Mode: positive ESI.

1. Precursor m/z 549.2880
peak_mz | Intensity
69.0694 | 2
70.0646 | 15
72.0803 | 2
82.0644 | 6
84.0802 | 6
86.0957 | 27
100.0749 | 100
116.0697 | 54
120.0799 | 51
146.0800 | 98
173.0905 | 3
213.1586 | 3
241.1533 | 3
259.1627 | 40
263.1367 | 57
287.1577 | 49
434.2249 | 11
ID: C27H41N4O8+; most likely C27H40N4O8 as [M+H]+. No structure assigned. Class: Carboxylic acids and derivatives. (p = 0.98). It comes off at 4.5 min.
Assigned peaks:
  m/z 70.0646 C4H8N+
  m/z 82.0644 C5H8N+
  m/z 84.0802 C5H10N+
  m/z 86.0957 C5H12N+
  m/z 100.0749 C5H10NO+
  m/z 116.0697 C5H10NO2+
  m/z 120.0799 C8H10N+
  m/z 146.0800 C6H12NO3+
  m/z 259.1627 C12H23N2O4+
  m/z 263.1367 C14H19N2O3+
  m/z 287.1577 C13H23N2O5+
  m/z 434.2249 C22H32N3O6+ loss of C5H9NO2

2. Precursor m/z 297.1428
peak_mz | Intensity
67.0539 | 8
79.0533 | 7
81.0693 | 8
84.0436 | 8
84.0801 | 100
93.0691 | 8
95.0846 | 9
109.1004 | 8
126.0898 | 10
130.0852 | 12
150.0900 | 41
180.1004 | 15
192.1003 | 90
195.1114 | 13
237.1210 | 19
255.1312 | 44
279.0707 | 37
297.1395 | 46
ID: C14H21N2O5+; most likely C14H20N2O5 as [M+H]+. No structure assigned. Class: Carboxylic acids and derivatives. (p = 0.91). It comes off at 4.5 min.
Assigned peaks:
  m/z 67.0539 C5H7+
  m/z 79.0533 C6H7+
  m/z 81.0693 C6H9+
  m/z 84.0436 C4H6NO+
  m/z 84.0801 C5H10N+
  m/z 93.0691 C7H9+
  m/z 95.0846 C7H11+
  m/z 109.1004 C8H13+ loss of C6H8N2O5
  m/z 126.0898 C7H12NO+ loss of C7H9NO4
  m/z 130.0852 C6H12NO2+ loss of C8H9NO3
  m/z 150.0900 C9H12NO+ loss of C5H9NO4
  m/z 180.1004 C10H14NO2+ loss of C4H7NO3
  m/z 192.1003 C11H14NO2+ loss of C3H7NO3
  m/z 195.1114 C10H15N2O2+ loss of C4H6O3
  m/z 237.1210 C12H17N2O3+ loss of C2H4O2
  m/z 255.1312 C12H19N2O4+ loss of C2H2O
  m/z 297.1395 C14H21N2O5+ (precursor)

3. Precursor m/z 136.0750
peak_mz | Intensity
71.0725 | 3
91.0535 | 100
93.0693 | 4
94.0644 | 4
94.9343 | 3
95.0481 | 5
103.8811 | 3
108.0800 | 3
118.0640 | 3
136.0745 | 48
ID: Ion formula C8H10NO+; adduct and structure open. Class: Benzene and substituted derivatives. (p = 1.00). It comes off at 4.5 min.
Assigned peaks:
  m/z 91.0535 C7H7+ loss of CH3NO
  m/z 95.0481 C6H7O+ loss of C2H3N
  m/z 136.0745 C8H10NO+ (precursor)

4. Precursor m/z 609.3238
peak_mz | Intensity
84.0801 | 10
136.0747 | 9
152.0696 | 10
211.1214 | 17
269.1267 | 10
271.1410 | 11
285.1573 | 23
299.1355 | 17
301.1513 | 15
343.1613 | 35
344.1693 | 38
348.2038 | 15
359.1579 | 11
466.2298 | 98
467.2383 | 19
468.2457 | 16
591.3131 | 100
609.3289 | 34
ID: C33H45N4O7+; most likely C33H44N4O7 as [M+H]+. No structure assigned. Class: Tetrapyrroles and derivatives. (p = 0.94). It comes off at 4.5 min.
Assigned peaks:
  m/z 84.0801 C5H10N+
  m/z 136.0747 C8H10NO+
  m/z 152.0696 C8H10NO2+
  m/z 211.1214 C14H15N2+
  m/z 269.1267 C16H17N2O2+
  m/z 271.1410 C16H19N2O2+
  m/z 285.1573 C17H21N2O2+
  m/z 299.1355 C17H19N2O3+
  m/z 301.1513 C17H21N2O3+
  m/z 343.1613 C19H23N2O4+
  m/z 344.1693 C16H26NO7+
  m/z 348.2038 C22H26N3O+
  m/z 359.1579 C19H23N2O5+
  m/z 466.2298 C26H32N3O5+ loss of C7H13NO2
  m/z 467.2383 C28H35O6+ loss of C5H10N4O
  m/z 468.2457 C26H34N3O5+ loss of C7H11NO2
  m/z 591.3131 C33H43N4O6+ loss of H2O
  m/z 609.3289 C33H45N4O7+ (precursor)

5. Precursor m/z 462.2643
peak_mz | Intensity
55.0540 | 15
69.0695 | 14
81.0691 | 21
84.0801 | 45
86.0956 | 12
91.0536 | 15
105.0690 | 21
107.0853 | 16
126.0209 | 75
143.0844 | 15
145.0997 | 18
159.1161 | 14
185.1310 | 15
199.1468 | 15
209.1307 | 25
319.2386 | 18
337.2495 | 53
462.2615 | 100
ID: Best ion formula, uncertain: C26H40NO4S+. (p = 0.54). It comes off at 4.5 min.
Assigned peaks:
  m/z 55.0540 C4H7+
  m/z 69.0695 C5H9+
  m/z 81.0691 C6H9+
  m/z 84.0801 C5H10N+
  m/z 86.0956 C5H12N+
  m/z 91.0536 C7H7+
  m/z 105.0690 C8H9+
  m/z 107.0853 C8H11+
  m/z 126.0209 C2H8NO3S+
  m/z 143.0844 C11H11+
  m/z 145.0997 C11H13+
  m/z 159.1161 C12H15+
  m/z 185.1310 C14H17+
  m/z 199.1468 C15H19+
  m/z 209.1307 C16H17+
  m/z 319.2386 C24H31+ loss of C2H9NO4S
  m/z 337.2495 C24H33O+ loss of C2H7NO3S
  m/z 462.2615 C26H40NO4S+ (precursor)

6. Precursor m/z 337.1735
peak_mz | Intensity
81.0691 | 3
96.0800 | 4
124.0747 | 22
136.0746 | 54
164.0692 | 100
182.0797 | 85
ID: Ion formula C17H25N2O5+; adduct and structure open. This ion alone may not settle the call. (p = 0.91). It comes off at 4.5 min.
Assigned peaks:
  m/z 124.0747 C7H10NO+
  m/z 136.0746 C8H10NO+
  m/z 164.0692 C9H10NO2+ loss of C8H15NO3
  m/z 182.0797 C9H12NO3+ loss of C8H13NO2

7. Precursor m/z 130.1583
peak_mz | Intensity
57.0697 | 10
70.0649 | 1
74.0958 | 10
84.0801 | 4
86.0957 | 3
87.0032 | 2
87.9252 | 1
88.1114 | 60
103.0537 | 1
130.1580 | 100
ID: Ion formula C8H20N+; adduct and structure open. Class: Organonitrogen compounds. (p = 1.00). It comes off at 4.5 min.
Assigned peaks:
  m/z 57.0697 C4H9+ loss of C4H11N
  m/z 74.0958 C4H12N+ loss of C4H8
  m/z 86.0957 C5H12N+ loss of C3H8
  m/z 88.1114 C5H14N+ loss of C3H6
  m/z 130.1580 C8H20N+ (precursor)

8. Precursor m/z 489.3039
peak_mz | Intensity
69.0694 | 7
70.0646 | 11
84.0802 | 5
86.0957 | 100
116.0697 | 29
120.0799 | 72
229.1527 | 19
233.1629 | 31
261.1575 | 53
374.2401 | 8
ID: C26H41N4O5+; most likely C26H40N4O5 as [M+H]+. No structure assigned. Class: Polypeptides. (p = 1.00). It comes off at 4.6 min.
Possible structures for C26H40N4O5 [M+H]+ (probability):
  CCC(C)C(N)C(=O)NC(Cc1ccccc1)C(=O)NC(C(=O)N1CCCC1C(=O)O)C(C)CC (in silico), p=9%
  CCC(C)C(N)C(=O)NC(Cc1ccccc1)C(=O)NC(CC(C)C)C(=O)N1CCCC1C(=O)O (in silico), p=3%
  CCC(C)C(NC(=O)C(Cc1ccccc1)NC(=O)C(N)CC(C)C)C(=O)N1CCCC1C(=O)O (in silico), p=3%
  other, p=85%
Assigned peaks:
  m/z 69.0694 C5H9+
  m/z 70.0646 C4H8N+
  m/z 84.0802 C5H10N+
  m/z 86.0957 C5H12N+
  m/z 116.0697 C5H10NO2+
  m/z 120.0799 C8H10N+
  m/z 229.1527 C11H21N2O3+
  m/z 233.1629 C14H21N2O+
  m/z 261.1575 C15H21N2O2+
  m/z 374.2401 C21H32N3O3+ loss of C5H9NO2

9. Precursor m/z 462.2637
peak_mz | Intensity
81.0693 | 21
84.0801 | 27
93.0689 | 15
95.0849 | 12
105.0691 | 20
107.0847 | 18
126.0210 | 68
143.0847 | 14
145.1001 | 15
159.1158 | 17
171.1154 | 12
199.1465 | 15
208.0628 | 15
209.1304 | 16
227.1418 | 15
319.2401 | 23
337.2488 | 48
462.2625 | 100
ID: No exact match. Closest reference: Taurocholic acid, CC(CCC(=O)NCCS(=O)(=O)O)C1CCC2C3C(O)CC4CC(O)CCC4(C)C3CC(O)C12C ([M+H-2H2O]+ 480.2778), shifted by -18.0106 (-H2O). Ion formula C26H40NO4S+. The formula is firmer than the structure. It comes off at 4.6 min.
Assigned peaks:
  m/z 81.0693 C6H9+
  m/z 93.0689 C7H9+
  m/z 95.0849 C7H11+
  m/z 105.0691 C8H9+
  m/z 107.0847 C8H11+
  m/z 126.0210 C2H8NO3S+
  m/z 143.0847 C11H11+
  m/z 145.1001 C11H13+
  m/z 159.1158 C12H15+
  m/z 171.1154 C13H15+
  m/z 199.1465 C15H19+
  m/z 208.0628 C7H14NO4S+
  m/z 209.1304 C16H17+
  m/z 319.2401 C24H31+ loss of C2H9NO4S
  m/z 337.2488 C24H33O+ loss of C2H7NO3S
  m/z 462.2625 C26H40NO4S+ (precursor)

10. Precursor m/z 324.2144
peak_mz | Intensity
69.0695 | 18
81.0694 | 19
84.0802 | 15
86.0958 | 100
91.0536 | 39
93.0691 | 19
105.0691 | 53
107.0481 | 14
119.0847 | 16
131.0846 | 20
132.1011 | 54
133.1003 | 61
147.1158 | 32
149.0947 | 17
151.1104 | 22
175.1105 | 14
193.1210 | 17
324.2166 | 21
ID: Level 3: C18H29NO4 | [M+H]+ | JA-L-Ile or isomer | CCC=CCC1C(=O)CCC1CC(=O)NC(C(=O)O)C(C)CC. (Organic acids and derivatives / Carboxylic acids and derivatives). It comes off at 4.6 min.
Assigned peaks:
  m/z 69.0695 C5H9+
  m/z 81.0694 C6H9+
  m/z 86.0958 C5H12N+
  m/z 91.0536 C7H7+
  m/z 93.0691 C7H9+
  m/z 105.0691 C8H9+
  m/z 119.0847 C9H11+
  m/z 131.0846 C10H11+ loss of C8H19NO4
  m/z 132.1011 C6H14NO2+ loss of C12H16O2
  m/z 133.1003 C10H13+ loss of C8H17NO4
  m/z 147.1158 C11H15+ loss of C7H15NO4
  m/z 149.0947 C10H13O+ loss of C8H17NO3
  m/z 151.1104 C10H15O+ loss of C8H15NO3
  m/z 175.1105 C12H15O+ loss of C6H15NO3
  m/z 193.1210 C12H17O2+ loss of C6H13NO2
  m/z 324.2166 C18H30NO4+ (precursor)

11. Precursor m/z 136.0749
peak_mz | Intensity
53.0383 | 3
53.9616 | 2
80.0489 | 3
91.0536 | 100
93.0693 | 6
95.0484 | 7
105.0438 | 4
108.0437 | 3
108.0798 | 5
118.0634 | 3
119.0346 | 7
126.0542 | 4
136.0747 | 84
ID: Ion formula C8H10NO+; adduct and structure open. (p = 1.00). It comes off at 4.6 min.
Assigned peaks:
  m/z 91.0536 C7H7+ loss of CH3NO
  m/z 93.0693 C7H9+ loss of HNCO
  m/z 95.0484 C6H7O+ loss of C2H3N
  m/z 108.0798 C7H10N+ loss of CO
  m/z 136.0747 C8H10NO+ (precursor)

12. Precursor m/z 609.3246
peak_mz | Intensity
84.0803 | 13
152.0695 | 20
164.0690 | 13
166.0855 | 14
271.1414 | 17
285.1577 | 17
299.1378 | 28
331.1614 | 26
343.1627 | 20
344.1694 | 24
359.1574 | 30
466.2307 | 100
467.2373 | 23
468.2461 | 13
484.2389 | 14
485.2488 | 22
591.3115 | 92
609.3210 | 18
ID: C33H45N4O7+; most likely C33H44N4O7 as [M+H]+. No structure assigned. Class: Tetrapyrroles and derivatives. (p = 0.96). It comes off at 4.6 min.
Assigned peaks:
  m/z 84.0803 C5H10N+
  m/z 152.0695 C8H10NO2+
  m/z 164.0690 C9H10NO2+
  m/z 166.0855 C9H12NO2+
  m/z 271.1414 C16H19N2O2+
  m/z 285.1577 C17H21N2O2+
  m/z 299.1378 C17H19N2O3+
  m/z 331.1614 C18H23N2O4+
  m/z 343.1627 C19H23N2O4+
  m/z 344.1694 C16H26NO7+
  m/z 359.1574 C19H23N2O5+
  m/z 466.2307 C26H32N3O5+ loss of C7H13NO2
  m/z 468.2461 C26H34N3O5+ loss of C7H11NO2
  m/z 484.2389 C26H34N3O6+ loss of C7H11NO
  m/z 485.2488 C28H37O7+ loss of C5H8N4
  m/z 591.3115 C33H43N4O6+ loss of H2O
  m/z 609.3210 C33H45N4O7+ (precursor)

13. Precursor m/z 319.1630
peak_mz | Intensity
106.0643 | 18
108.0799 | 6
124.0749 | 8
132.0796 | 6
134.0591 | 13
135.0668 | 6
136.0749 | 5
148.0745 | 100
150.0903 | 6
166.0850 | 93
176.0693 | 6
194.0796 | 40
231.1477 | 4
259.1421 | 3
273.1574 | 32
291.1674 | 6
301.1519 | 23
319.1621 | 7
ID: Ion formula C17H23N2O4+; adduct and structure open. (p = 0.99). It comes off at 4.7 min.
Assigned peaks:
  m/z 106.0643 C7H8N+
  m/z 108.0799 C7H10N+
  m/z 124.0749 C7H10NO+ loss of C10H13NO3
  m/z 132.0796 C9H10N+ loss of C8H13NO4
  m/z 134.0591 C8H8NO+ loss of C9H15NO3
  m/z 136.0749 C8H10NO+ loss of C9H13NO3
  m/z 148.0745 C9H10NO+ loss of C8H13NO3
  m/z 150.0903 C9H12NO+ loss of C8H11NO3
  m/z 166.0850 C9H12NO2+ loss of C8H11NO2
  m/z 176.0693 C10H10NO2+ loss of C7H13NO2
  m/z 194.0796 C10H12NO3+ loss of C7H11NO
  m/z 231.1477 C14H19N2O+ loss of C3H4O3
  m/z 273.1574 C16H21N2O2+ loss of CH2O2
  m/z 291.1674 C16H23N2O3+ loss of CO
  m/z 301.1519 C17H21N2O3+ loss of H2O
  m/z 319.1621 C17H23N2O4+ (precursor)

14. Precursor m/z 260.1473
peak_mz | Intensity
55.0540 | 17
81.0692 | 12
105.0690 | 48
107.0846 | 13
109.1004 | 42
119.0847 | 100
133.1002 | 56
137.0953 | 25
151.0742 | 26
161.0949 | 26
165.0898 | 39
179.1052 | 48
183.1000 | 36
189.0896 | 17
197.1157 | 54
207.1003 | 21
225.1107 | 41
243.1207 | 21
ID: Ion formula C12H22NO5+; adduct and structure open. (p = 1.00). It comes off at 4.7 min.
Assigned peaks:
  m/z 55.0540 C4H7+
  m/z 81.0692 C6H9+ loss of C6H13NO5
  m/z 105.0690 C8H9+ loss of C4H13NO5
  m/z 107.0846 C8H11+ loss of C4H11NO5
  m/z 109.1004 C8H13+ loss of C4H9NO5
  m/z 119.0847 C9H11+ loss of C3H11NO5
  m/z 133.1002 C10H13+ loss of C2H9NO5
  m/z 137.0953 C9H13O+ loss of C3H9NO4
  m/z 151.0742 C9H11O2+ loss of C3H11NO3
  m/z 161.0949 C11H13O+ loss of CH9NO4
  m/z 165.0898 C10H13O2+ loss of C2H9NO3
  m/z 179.1052 C11H15O2+ loss of CH7NO3
  m/z 183.1000 C10H15O3+ loss of C2H7NO2
  m/z 189.0896 C12H13O2+ loss of H9NO3
  m/z 197.1157 C11H17O3+ loss of CH5NO2
  m/z 207.1003 C12H15O3+ loss of 2 H2O + NH3
  m/z 225.1107 C12H17O4+ loss of H2O + NH3
  m/z 243.1207 C12H19O5+ loss of NH3

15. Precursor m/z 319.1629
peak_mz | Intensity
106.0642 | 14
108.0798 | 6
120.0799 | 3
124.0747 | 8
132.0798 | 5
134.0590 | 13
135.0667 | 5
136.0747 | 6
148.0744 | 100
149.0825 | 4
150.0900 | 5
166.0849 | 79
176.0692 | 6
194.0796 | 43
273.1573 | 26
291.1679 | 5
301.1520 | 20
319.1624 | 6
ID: Ion formula C17H23N2O4+; adduct and structure open. (p = 0.99). It comes off at 4.7 min.
Assigned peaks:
  m/z 106.0642 C7H8N+
  m/z 108.0798 C7H10N+
  m/z 124.0747 C7H10NO+ loss of C10H13NO3
  m/z 132.0798 C9H10N+ loss of C8H13NO4
  m/z 134.0590 C8H8NO+ loss of C9H15NO3
  m/z 136.0747 C8H10NO+ loss of C9H13NO3
  m/z 148.0744 C9H10NO+ loss of C8H13NO3
  m/z 150.0900 C9H12NO+ loss of C8H11NO3
  m/z 166.0849 C9H12NO2+ loss of C8H11NO2
  m/z 176.0692 C10H10NO2+ loss of C7H13NO2
  m/z 194.0796 C10H12NO3+ loss of C7H11NO
  m/z 273.1573 C16H21N2O2+ loss of CH2O2
  m/z 291.1679 C16H23N2O3+ loss of CO
  m/z 301.1520 C17H21N2O3+ loss of H2O
  m/z 319.1624 C17H23N2O4+ (precursor)

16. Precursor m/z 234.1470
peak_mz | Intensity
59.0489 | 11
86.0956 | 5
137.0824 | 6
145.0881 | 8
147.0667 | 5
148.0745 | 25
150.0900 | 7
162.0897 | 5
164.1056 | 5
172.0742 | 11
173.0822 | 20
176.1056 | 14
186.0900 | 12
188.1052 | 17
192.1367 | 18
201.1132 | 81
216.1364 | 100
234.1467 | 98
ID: Ion formula C14H20NO2+; adduct and structure open. (p = 0.93). It comes off at 4.7 min.
Assigned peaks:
  m/z 59.0489 C3H7O+ loss of C11H13NO
  m/z 86.0956 C5H12N+ loss of C9H8O2
  m/z 148.0745 C9H10NO+ loss of C5H10O
  m/z 150.0900 C9H12NO+ loss of C5H8O
  m/z 162.0897 C10H12NO+ loss of C4H8O
  m/z 164.1056 C10H14NO+ loss of C4H6O
  m/z 172.0742 C11H10NO+ loss of C3H10O
  m/z 173.0822 C11H11NO+•
  m/z 176.1056 C11H14NO+ loss of C3H6O
  m/z 186.0900 C12H12NO+ loss of C2H8O
  m/z 188.1052 C12H14NO+ loss of C2H6O
  m/z 192.1367 C12H18NO+ loss of C2H2O
  m/z 201.1132 C13H15NO+•
  m/z 216.1364 C14H18NO+ loss of H2O
  m/z 234.1467 C14H20NO2+ (precursor)

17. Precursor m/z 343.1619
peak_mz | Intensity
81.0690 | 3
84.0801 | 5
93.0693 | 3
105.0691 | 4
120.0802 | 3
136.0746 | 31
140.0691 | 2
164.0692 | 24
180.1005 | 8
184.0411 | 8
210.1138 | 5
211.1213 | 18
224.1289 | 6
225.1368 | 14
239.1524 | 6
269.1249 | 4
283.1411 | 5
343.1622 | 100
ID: Ion formula C19H23N2O4+; adduct and structure open. Possibly formed in the source. (p = 0.93). It comes off at 4.7 min.
Assigned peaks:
  m/z 81.0690 C6H9+
  m/z 84.0801 C5H10N+
  m/z 93.0693 C7H9+
  m/z 105.0691 C8H9+
  m/z 120.0802 C8H10N+
  m/z 136.0746 C8H10NO+
  m/z 140.0691 C7H10NO2+
  m/z 164.0692 C9H10NO2+ loss of C10H13NO2
  m/z 180.1005 C10H14NO2+ loss of C9H9NO2
  m/z 210.1138 C14H14N2+•
  m/z 211.1213 C14H15N2+ loss of C5H8O4
  m/z 224.1289 C15H16N2+•
  m/z 225.1368 C15H17N2+ loss of C4H6O4
  m/z 239.1524 C16H19N2+ loss of C3H4O4
  m/z 283.1411 C17H19N2O2+ loss of C2H4O2
  m/z 343.1622 C19H23N2O4+ (precursor)

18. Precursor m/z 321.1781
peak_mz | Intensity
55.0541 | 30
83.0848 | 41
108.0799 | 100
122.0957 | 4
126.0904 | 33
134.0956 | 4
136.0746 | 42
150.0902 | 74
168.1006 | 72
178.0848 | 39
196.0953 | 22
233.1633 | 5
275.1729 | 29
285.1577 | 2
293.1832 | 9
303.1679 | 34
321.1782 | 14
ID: C17H25N2O4+; most likely C17H24N2O4 as [M+H]+. No structure assigned. (p = 0.91). It comes off at 4.8 min.
Assigned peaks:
  m/z 55.0541 C4H7+
  m/z 83.0848 C6H11+
  m/z 108.0799 C7H10N+
  m/z 122.0957 C8H12N+ loss of C9H13NO4
  m/z 126.0904 C7H12NO+ loss of C10H13NO3
  m/z 136.0746 C8H10NO+ loss of C9H15NO3
  m/z 150.0902 C9H12NO+ loss of C8H13NO3
  m/z 168.1006 C9H14NO2+ loss of C8H11NO2
  m/z 178.0848 C10H12NO2+ loss of C7H13NO2
  m/z 196.0953 C10H14NO3+ loss of C7H11NO
  m/z 233.1633 C14H21N2O+ loss of C3H4O3
  m/z 275.1729 C16H23N2O2+ loss of CH2O2
  m/z 293.1832 C16H25N2O3+ loss of CO
  m/z 303.1679 C17H23N2O3+ loss of H2O
  m/z 321.1782 C17H25N2O4+ (precursor)

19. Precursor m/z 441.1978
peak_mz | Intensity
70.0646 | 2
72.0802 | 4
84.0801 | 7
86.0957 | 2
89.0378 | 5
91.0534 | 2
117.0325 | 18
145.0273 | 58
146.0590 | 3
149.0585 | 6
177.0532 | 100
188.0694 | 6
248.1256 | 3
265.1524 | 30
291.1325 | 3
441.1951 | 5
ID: Level 3: C24H28N2O6 | [M+H]+ | Diferuloyl putrescine or isomer | COc1cc(C=CC(=O)NCCCCNC(=O)C=Cc2ccc(O)c(OC)c2)ccc1O. Class: Benzenoids / Phenols. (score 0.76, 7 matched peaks). It comes off at 4.8 min.
Assigned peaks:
  m/z 117.0325 C8H5O+
  m/z 145.0273 C9H5O2+
  m/z 149.0585 C9H9O2+
  m/z 177.0532 C10H9O3+
  m/z 248.1256 C14H18NO3+ loss of C10H11NO3
  m/z 265.1524 C14H21N2O3+ loss of C10H8O3
  m/z 441.1951 C24H29N2O6+ (precursor)

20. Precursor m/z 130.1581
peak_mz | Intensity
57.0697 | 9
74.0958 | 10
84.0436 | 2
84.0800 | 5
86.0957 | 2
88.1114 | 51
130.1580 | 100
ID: Ion formula C8H20N+; adduct and structure open. Class: Organonitrogen compounds. (p = 1.00). It comes off at 4.8 min.
Assigned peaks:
  m/z 57.0697 C4H9+ loss of C4H11N
  m/z 74.0958 C4H12N+ loss of C4H8
  m/z 86.0957 C5H12N+ loss of C3H8
  m/z 88.1114 C5H14N+ loss of C3H6
  m/z 130.1580 C8H20N+ (precursor)

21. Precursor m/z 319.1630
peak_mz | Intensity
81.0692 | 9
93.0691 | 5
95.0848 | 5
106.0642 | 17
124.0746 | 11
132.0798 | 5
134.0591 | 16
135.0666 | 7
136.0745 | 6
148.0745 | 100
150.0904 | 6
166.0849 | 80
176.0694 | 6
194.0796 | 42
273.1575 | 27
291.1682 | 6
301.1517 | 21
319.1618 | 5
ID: C17H23N2O4+; most likely C17H22N2O4 as [M+H]+. No structure assigned. (p = 0.91). It comes off at 4.9 min.
Assigned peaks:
  m/z 81.0692 C6H9+
  m/z 93.0691 C7H9+
  m/z 95.0848 C7H11+
  m/z 106.0642 C7H8N+
  m/z 124.0746 C7H10NO+ loss of C10H13NO3
  m/z 132.0798 C9H10N+ loss of C8H13NO4
  m/z 134.0591 C8H8NO+ loss of C9H15NO3
  m/z 136.0745 C8H10NO+ loss of C9H13NO3
  m/z 148.0745 C9H10NO+ loss of C8H13NO3
  m/z 150.0904 C9H12NO+ loss of C8H11NO3
  m/z 166.0849 C9H12NO2+ loss of C8H11NO2
  m/z 176.0694 C10H10NO2+ loss of C7H13NO2
  m/z 194.0796 C10H12NO3+ loss of C7H11NO
  m/z 273.1575 C16H21N2O2+ loss of CH2O2
  m/z 291.1682 C16H23N2O3+ loss of CO
  m/z 301.1517 C17H21N2O3+ loss of H2O
  m/z 319.1618 C17H23N2O4+ (precursor)

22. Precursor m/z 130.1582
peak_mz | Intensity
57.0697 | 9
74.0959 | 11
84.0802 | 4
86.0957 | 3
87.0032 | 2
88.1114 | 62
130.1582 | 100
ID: Ion formula C8H20N+; adduct and structure open. Class: Organonitrogen compounds. (p = 1.00). It comes off at 4.9 min.
Assigned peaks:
  m/z 57.0697 C4H9+ loss of C4H11N
  m/z 74.0959 C4H12N+ loss of C4H8
  m/z 86.0957 C5H12N+ loss of C3H8
  m/z 88.1114 C5H14N+ loss of C3H6
  m/z 130.1582 C8H20N+ (precursor)

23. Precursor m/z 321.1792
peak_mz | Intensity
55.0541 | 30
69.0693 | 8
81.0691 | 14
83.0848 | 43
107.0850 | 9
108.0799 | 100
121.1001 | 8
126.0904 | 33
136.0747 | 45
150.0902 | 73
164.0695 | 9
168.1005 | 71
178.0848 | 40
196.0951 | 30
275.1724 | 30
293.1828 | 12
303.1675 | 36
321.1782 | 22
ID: C17H25N2O4+; most likely C17H24N2O4 as [M+H]+. No structure assigned. (p = 0.88). It comes off at 4.9 min.
Assigned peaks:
  m/z 55.0541 C4H7+
  m/z 69.0693 C5H9+
  m/z 81.0691 C6H9+
  m/z 83.0848 C6H11+
  m/z 107.0850 C8H11+
  m/z 108.0799 C7H10N+
  m/z 121.1001 C9H13+
  m/z 126.0904 C7H12NO+ loss of C10H13NO3
  m/z 136.0747 C8H10NO+ loss of C9H15NO3
  m/z 150.0902 C9H12NO+ loss of C8H13NO3
  m/z 164.0695 C9H10NO2+ loss of C8H15NO2
  m/z 168.1005 C9H14NO2+ loss of C8H11NO2
  m/z 178.0848 C10H12NO2+ loss of C7H13NO2
  m/z 196.0951 C10H14NO3+ loss of C7H11NO
  m/z 275.1724 C16H23N2O2+ loss of CH2O2
  m/z 293.1828 C16H25N2O3+ loss of CO
  m/z 303.1675 C17H23N2O3+ loss of H2O
  m/z 321.1782 C17H25N2O4+ (precursor)

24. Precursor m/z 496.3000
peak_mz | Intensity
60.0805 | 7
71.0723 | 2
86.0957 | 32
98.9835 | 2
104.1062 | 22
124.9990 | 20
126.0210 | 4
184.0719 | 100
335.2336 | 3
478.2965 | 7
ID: [M+H]+ of PC 15:0, C23H46NO8P. (p = 0.95). It comes off at 4.9 min.
Assigned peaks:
  m/z 60.0805 C3H10N+
  m/z 86.0957 C5H12N+
  m/z 104.1062 C5H14NO+
  m/z 124.9990 C2H6O4P+
  m/z 184.0719 C5H15NO4P+

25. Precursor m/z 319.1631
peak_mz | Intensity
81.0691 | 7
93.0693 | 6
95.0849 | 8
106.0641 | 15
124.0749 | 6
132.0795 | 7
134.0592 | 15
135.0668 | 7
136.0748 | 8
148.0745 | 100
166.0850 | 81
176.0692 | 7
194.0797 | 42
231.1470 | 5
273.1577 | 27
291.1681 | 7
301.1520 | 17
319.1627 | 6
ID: C17H23N2O4+; most likely C17H22N2O4 as [M+H]+. No structure assigned. (p = 0.90). It comes off at 4.9 min.
Assigned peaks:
  m/z 81.0691 C6H9+
  m/z 93.0693 C7H9+
  m/z 95.0849 C7H11+
  m/z 106.0641 C7H8N+
  m/z 124.0749 C7H10NO+ loss of C10H13NO3
  m/z 132.0795 C9H10N+ loss of C8H13NO4
  m/z 134.0592 C8H8NO+ loss of C9H15NO3
  m/z 136.0748 C8H10NO+ loss of C9H13NO3
  m/z 148.0745 C9H10NO+ loss of C8H13NO3
  m/z 166.0850 C9H12NO2+ loss of C8H11NO2
  m/z 176.0692 C10H10NO2+ loss of C7H13NO2
  m/z 194.0797 C10H12NO3+ loss of C7H11NO
  m/z 231.1470 C14H19N2O+ loss of C3H4O3
  m/z 273.1577 C16H21N2O2+ loss of CH2O2
  m/z 291.1681 C16H23N2O3+ loss of CO
  m/z 301.1520 C17H21N2O3+ loss of H2O
  m/z 319.1627 C17H23N2O4+ (precursor)

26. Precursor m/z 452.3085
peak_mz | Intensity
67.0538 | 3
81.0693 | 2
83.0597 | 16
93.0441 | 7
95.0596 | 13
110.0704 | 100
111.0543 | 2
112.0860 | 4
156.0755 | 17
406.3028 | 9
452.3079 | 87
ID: C24H42N3O5+; most likely C24H41N3O5 as [M+H]+. No structure assigned. Class: Carboxylic acids and derivatives. (p = 0.93). It comes off at 4.9 min.
Possible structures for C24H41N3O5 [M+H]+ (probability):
  O=C(O)CCCCCCCCCCCCCCCCC(=O)NC(Cc1cnc[nH]1)C(=O)O (in silico), p=9%
  O=C(CCCCCCCC1OC1CCCCCCCCO)NC(Cc1cnc[nH]1)C(=O)O (in silico), p=5%
  other, p=86%
Assigned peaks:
  m/z 83.0597 C4H7N2+
  m/z 93.0441 C5H5N2+
  m/z 95.0596 C5H7N2+
  m/z 110.0704 C5H8N3+
  m/z 112.0860 C5H10N3+
  m/z 156.0755 C6H10N3O2+
  m/z 406.3028 C23H40N3O3+ loss of CH2O2
  m/z 452.3079 C24H42N3O5+ (precursor)

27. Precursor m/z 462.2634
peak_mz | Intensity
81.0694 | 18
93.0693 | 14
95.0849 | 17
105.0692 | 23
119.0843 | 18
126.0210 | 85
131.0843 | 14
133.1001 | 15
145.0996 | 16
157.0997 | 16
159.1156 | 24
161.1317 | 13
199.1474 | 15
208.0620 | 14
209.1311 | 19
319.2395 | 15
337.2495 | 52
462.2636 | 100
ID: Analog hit: Taurocholic acid | CC(CCC(=O)NCCS(=O)(=O)O)C1CCC2C3C(O)CC4CC(O)CCC4(C)C3CC(O)C12C | [M+H-2H2O]+ | delta -18.0106 | -H2O. That gives C26H40NO4S+. The link is tentative. It comes off at 4.9 min.
Assigned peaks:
  m/z 81.0694 C6H9+
  m/z 93.0693 C7H9+
  m/z 95.0849 C7H11+
  m/z 105.0692 C8H9+
  m/z 119.0843 C9H11+
  m/z 126.0210 C2H8NO3S+
  m/z 131.0843 C10H11+
  m/z 133.1001 C10H13+
  m/z 145.0996 C11H13+
  m/z 157.0997 C12H13+
  m/z 159.1156 C12H15+
  m/z 161.1317 C12H17+
  m/z 199.1474 C15H19+
  m/z 208.0620 C7H14NO4S+
  m/z 209.1311 C16H17+
  m/z 319.2395 C24H31+ loss of C2H9NO4S
  m/z 337.2495 C24H33O+ loss of C2H7NO3S
  m/z 462.2636 C26H40NO4S+ (precursor)

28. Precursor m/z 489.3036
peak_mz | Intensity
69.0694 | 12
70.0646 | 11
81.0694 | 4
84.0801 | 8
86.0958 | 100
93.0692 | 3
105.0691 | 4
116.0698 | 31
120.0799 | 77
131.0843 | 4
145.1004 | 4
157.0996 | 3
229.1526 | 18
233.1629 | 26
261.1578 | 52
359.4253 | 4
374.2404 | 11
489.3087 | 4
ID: C26H41N4O5+; most likely C26H40N4O5 as [M+H]+. No structure assigned. Class: Polypeptides. (p = 0.99). It comes off at 4.9 min.
Possible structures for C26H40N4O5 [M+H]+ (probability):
  CCC(C)C(N)C(=O)NC(Cc1ccccc1)C(=O)NC(C(=O)N1CCCC1C(=O)O)C(C)CC (in silico), p=9%
  CCC(C)C(N)C(=O)NC(Cc1ccccc1)C(=O)NC(CC(C)C)C(=O)N1CCCC1C(=O)O (in silico), p=3%
  CCC(C)C(NC(=O)C(Cc1ccccc1)NC(=O)C(N)CC(C)C)C(=O)N1CCCC1C(=O)O (in silico), p=3%
  other, p=85%
Assigned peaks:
  m/z 69.0694 C5H9+
  m/z 70.0646 C4H8N+
  m/z 84.0801 C5H10N+
  m/z 86.0958 C5H12N+
  m/z 116.0698 C5H10NO2+
  m/z 120.0799 C8H10N+
  m/z 229.1526 C11H21N2O3+
  m/z 233.1629 C14H21N2O+
  m/z 261.1578 C15H21N2O2+
  m/z 374.2404 C21H32N3O3+ loss of C5H9NO2
  m/z 489.3087 C26H41N4O5+ (precursor)

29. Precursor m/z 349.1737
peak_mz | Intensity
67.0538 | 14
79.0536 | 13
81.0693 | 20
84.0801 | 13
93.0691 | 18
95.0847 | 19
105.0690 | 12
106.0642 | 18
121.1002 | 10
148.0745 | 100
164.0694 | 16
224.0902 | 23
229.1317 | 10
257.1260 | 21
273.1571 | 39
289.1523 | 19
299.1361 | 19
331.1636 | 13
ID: Best ion formula, uncertain: C18H25N2O5+. (p = 0.53). It comes off at 5.0 min.
Assigned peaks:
  m/z 67.0538 C5H7+
  m/z 79.0536 C6H7+
  m/z 81.0693 C6H9+
  m/z 84.0801 C5H10N+
  m/z 93.0691 C7H9+
  m/z 95.0847 C7H11+
  m/z 105.0690 C8H9+
  m/z 106.0642 C7H8N+
  m/z 121.1002 C9H13+
  m/z 148.0745 C9H10NO+
  m/z 164.0694 C9H10NO2+ loss of C9H15NO3
  m/z 224.0902 C11H14NO4+ loss of C7H11NO
  m/z 229.1317 C14H17N2O+ loss of C4H8O4
  m/z 257.1260 C15H17N2O2+ loss of C3H8O3
  m/z 273.1571 C16H21N2O2+ loss of C2H4O3
  m/z 289.1523 C16H21N2O3+ loss of C2H4O2
  m/z 299.1361 C17H19N2O3+ loss of CH6O2
  m/z 331.1636 C18H23N2O4+ loss of H2O

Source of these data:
Source: Mus musculus
Acquired on: Q Exactive
Strain: C57BL/6J
Material: feces
Method: Q Exactive
Study: Hyperglycemic Gut Antibiotic Resilience
MassIVE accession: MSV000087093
